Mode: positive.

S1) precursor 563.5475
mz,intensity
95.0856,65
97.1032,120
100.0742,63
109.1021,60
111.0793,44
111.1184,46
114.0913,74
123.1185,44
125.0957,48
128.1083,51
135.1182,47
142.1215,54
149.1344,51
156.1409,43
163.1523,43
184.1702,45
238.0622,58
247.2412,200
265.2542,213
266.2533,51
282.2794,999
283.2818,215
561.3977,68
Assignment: Ion formula C36H71N2O2+; adduct and structure open. Class: Fatty Acyls. Confidence 0.98. tR 13.6 min.
Peak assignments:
- 282.2794 = C18H36NO+
- 265.2542 = C18H33O+
- 247.2412 = C18H31+
- 184.1702 = C11H22NO+
- 149.1344 = C11H17+
- 142.1215 = C8H16NO+
- 135.1182 = C10H15+
- 128.1083 = C7H14NO+
- 125.0957 = C8H13O+
- 123.1185 = C9H15+
- 114.0913 = C6H12NO+
- 111.1184 = C8H15+
- 111.0793 = C7H11O+
- 109.1021 = C8H13+
- 100.0742 = C5H10NO+
- 95.0856 = C7H11+

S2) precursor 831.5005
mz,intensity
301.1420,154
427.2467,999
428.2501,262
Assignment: Ion formula C48H72NaO10+; adduct and structure open. Class: Benzene and substituted derivatives. Confidence 0.99. tR 13.8 min.

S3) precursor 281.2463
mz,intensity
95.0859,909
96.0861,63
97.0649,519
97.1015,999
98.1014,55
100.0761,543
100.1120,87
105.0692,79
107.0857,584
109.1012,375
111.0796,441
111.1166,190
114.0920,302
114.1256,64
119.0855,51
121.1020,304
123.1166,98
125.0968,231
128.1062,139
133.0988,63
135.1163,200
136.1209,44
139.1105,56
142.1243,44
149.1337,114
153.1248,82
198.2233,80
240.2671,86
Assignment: Ion formula C18H33O2+; adduct and structure open. Confidence 0.94. tR 13.9 min.
Peak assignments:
- 149.1337 = C11H17+ (loss of C7H16O2)
- 139.1105 = C9H15O+ (loss of C9H18O)
- 135.1163 = C10H15+ (loss of C8H18O2)
- 125.0968 = C8H13O+ (loss of C10H20O)
- 123.1166 = C9H15+ (loss of C9H18O2)
- 121.1020 = C9H13+ (loss of C9H20O2)
- 119.0855 = C9H11+ (loss of C9H22O2)
- 111.1166 = C8H15+ (loss of C10H18O2)
- 111.0796 = C7H11O+ (loss of C11H22O)
- 109.1012 = C8H13+ (loss of C10H20O2)
- 107.0857 = C8H11+ (loss of C10H22O2)
- 105.0692 = C8H9+ (loss of C10H24O2)
- 97.1015 = C7H13+ (loss of C11H20O2)
- 97.0649 = C6H9O+ (loss of C12H24O)
- 95.0859 = C7H11+ (loss of C11H22O2)

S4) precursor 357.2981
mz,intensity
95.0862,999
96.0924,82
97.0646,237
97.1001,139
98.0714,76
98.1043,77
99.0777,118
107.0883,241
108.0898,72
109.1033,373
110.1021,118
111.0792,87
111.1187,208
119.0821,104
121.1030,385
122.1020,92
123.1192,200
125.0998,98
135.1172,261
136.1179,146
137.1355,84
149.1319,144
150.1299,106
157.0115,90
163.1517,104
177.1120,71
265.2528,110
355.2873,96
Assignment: Ion formula C21H41O4+; adduct and structure open. Confidence 0.98. tR 14.0 min.
Peak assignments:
- 265.2528 = C18H33O+ (loss of C3H8O3)
- 149.1319 = C11H17+
- 135.1172 = C10H15+
- 121.1030 = C9H13+
- 111.1187 = C8H15+
- 111.0792 = C7H11O+
- 97.1001 = C7H13+
- 97.0646 = C6H9O+
- 95.0862 = C7H11+

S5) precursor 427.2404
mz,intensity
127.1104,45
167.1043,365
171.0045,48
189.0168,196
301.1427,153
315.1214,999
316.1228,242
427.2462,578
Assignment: Ion C24H36NaO5+, likely [M+Na]+ of C24H36O5; structure open. Class: Benzene and substituted derivatives. Confidence 0.95. tR 14.0 min.
Structure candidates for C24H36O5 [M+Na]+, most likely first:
- CCCCC(CC)COC(=O)c1ccccc1C(=O)OCC(CC)CCC(C)=O (in silico) (8%)
- 2-O-octanoyl 1-O-octyl benzene-1,2-dicarboxylate, CCCCCCCCOC(=O)c1ccccc1C(=O)OC(=O)CCCCCCC (5%)
- something else (87%)
Peak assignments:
- 427.2462 = C24H36NaO5+ precursor
- 315.1214 = C16H20NaO5+ (loss of C8H16)
- 167.1043 = C8H16NaO2+
- 127.1104 = C8H15O+

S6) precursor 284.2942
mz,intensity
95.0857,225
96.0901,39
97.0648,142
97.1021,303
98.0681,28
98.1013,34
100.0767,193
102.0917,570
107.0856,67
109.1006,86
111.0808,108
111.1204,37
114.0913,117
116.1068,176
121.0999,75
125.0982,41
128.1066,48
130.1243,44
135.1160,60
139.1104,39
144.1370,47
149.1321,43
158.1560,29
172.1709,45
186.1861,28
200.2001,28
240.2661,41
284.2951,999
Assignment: Ion C18H38NO+, likely [M+H]+ of C18H37NO; structure open. Confidence 0.93. tR 14.4 min.
Peak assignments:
- 284.2951 = C18H38NO+ precursor
- 240.2661 = C16H34N+ (loss of C2H4O)
- 200.2001 = C12H26NO+ (loss of C6H12)
- 186.1861 = C11H24NO+ (loss of C7H14)
- 172.1709 = C10H22NO+ (loss of C8H16)
- 149.1321 = C11H17+ (loss of C7H21NO)
- 144.1370 = C8H18NO+ (loss of C10H20)
- 139.1104 = C9H15O+ (loss of C9H23N)
- 135.1160 = C10H15+ (loss of C8H23NO)
- 130.1243 = C7H16NO+ (loss of C11H22)
- 128.1066 = C7H14NO+ (loss of C11H24)
- 121.0999 = C9H13+ (loss of C9H25NO)
- 116.1068 = C6H14NO+ (loss of C12H24)
- 114.0913 = C6H12NO+ (loss of C12H26)
- 111.0808 = C7H11O+ (loss of C11H27N)
- 109.1006 = C8H13+ (loss of C10H25NO)
- 107.0856 = C8H11+ (loss of C10H27NO)
- 102.0917 = C5H12NO+ (loss of C13H26)
- 100.0767 = C5H10NO+ (loss of C13H28)
- 97.1021 = C7H13+ (loss of C11H25NO)
- 97.0648 = C6H9O+ (loss of C12H29N)
- 95.0857 = C7H11+ (loss of C11H27NO)

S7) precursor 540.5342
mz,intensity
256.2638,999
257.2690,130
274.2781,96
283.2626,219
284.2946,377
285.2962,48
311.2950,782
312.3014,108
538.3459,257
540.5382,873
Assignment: Ion formula C34H70NO3+; adduct and structure open. Confidence 0.99. tR 14.7 min.
Peak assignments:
- 540.5382 = C34H70NO3+ precursor
- 311.2950 = C20H39O2+
- 284.2946 = C18H38NO+
- 283.2626 = C18H35O2+
- 256.2638 = C16H34NO+

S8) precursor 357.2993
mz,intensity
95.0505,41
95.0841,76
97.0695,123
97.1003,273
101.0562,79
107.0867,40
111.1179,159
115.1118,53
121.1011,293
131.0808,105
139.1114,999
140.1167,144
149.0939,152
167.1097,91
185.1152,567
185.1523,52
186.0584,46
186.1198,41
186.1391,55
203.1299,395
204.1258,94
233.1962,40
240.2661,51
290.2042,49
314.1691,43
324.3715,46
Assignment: Ion C21H41O4+, likely [M+H]+ of C21H40O4; structure open. Class: Fatty Acyls. Confidence 0.92. tR 14.9 min.
Peak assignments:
- 203.1299 = C10H19O4+ (loss of C11H22)
- 185.1523 = C11H21O2+ (loss of C10H20O2)
- 185.1152 = C10H17O3+ (loss of C11H24O)
- 139.1114 = C9H15O+
- 121.1011 = C9H13+
- 115.1118 = C7H15O+
- 111.1179 = C8H15+
- 107.0867 = C8H11+
- 97.1003 = C7H13+
- 95.0841 = C7H11+
- 95.0505 = C6H7O+

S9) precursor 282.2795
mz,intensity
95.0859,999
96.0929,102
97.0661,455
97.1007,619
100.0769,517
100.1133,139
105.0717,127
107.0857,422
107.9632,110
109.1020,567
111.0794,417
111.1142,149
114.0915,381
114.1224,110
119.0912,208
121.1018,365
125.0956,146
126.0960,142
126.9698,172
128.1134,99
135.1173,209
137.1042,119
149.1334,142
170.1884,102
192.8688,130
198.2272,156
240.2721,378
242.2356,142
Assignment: Ion formula C18H36NO+; adduct and structure open. Confidence 0.91. tR 18.1 min.
Peak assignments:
- 170.1884 = C11H24N+ (loss of C7H12O)
- 149.1334 = C11H17+ (loss of C7H19NO)
- 135.1173 = C10H15+ (loss of C8H21NO)
- 125.0956 = C8H13O+ (loss of C10H23N)
- 121.1018 = C9H13+ (loss of C9H23NO)
- 114.0915 = C6H12NO+ (loss of C12H24)
- 111.0794 = C7H11O+ (loss of C11H25N)
- 109.1020 = C8H13+ (loss of C10H23NO)
- 107.0857 = C8H11+ (loss of C10H25NO)
- 105.0717 = C8H9+ (loss of C10H27NO)
- 100.1133 = C6H14N+ (loss of C12H22O)
- 100.0769 = C5H10NO+ (loss of C13H26)
- 97.1007 = C7H13+ (loss of C11H23NO)
- 97.0661 = C6H9O+ (loss of C12H27N)
- 95.0859 = C7H11+ (loss of C11H25NO)

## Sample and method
Organism: Penicillium solitum
Instrument: compact
Preparation in this study: Cultures grown on Cheese Curd Agar, extracted with acetonitrile, analysed by LC-MS/MS on a Bruker compact instrument.
Method: LC-MS/MS, Bruker compact
Genotype: laeA knockout
Extract: acetonitrile
Medium: Cheese Curd Agar
Data set: 20200304 WT laeA P.solitum extracts
Tags: fungi, laeA
